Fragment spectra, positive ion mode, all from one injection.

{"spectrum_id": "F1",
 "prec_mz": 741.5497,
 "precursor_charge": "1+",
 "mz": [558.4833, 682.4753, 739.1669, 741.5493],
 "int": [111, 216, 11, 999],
 "label": ["C34H65NNaO3+", "C36H70NNaO7P+ loss of C3H9N", "", "C39H79N2NaO7P+ (precursor)"]}
C39H79N2NaO7P+; most likely C39H79N2O7P as [M+Na]+. No structure assigned. It comes off at 5.7 min.

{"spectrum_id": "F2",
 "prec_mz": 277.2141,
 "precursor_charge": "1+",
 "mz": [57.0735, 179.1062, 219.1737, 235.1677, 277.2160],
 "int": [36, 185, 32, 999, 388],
 "label": ["", "C11H15O2+ loss of C7H14", "", "C15H23O2+ loss of C3H6", "C18H29O2+ (precursor)"]}
C18H29O2+; most likely C18H28O2 as [M+H]+. No structure assigned. It comes off at 5.7 min.

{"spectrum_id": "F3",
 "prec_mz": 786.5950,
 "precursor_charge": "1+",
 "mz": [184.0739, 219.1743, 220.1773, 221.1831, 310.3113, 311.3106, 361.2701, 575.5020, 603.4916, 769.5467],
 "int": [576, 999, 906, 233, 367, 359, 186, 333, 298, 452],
 "label": ["C5H15NO4P+", "C15H23O+", "", "", "C20H40NO+", "", "", "C37H67O4+", "", ""]}
phosphatidylcholine; PC 36:2; C44H84NO8P; [M+H]+. It comes off at 5.7 min.

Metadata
Species: Mus musculus
Time: 16 weeks of age
Material: plasma
Strain: C57BL/6
Treatment: high-fat diet plus streptozotocin
Data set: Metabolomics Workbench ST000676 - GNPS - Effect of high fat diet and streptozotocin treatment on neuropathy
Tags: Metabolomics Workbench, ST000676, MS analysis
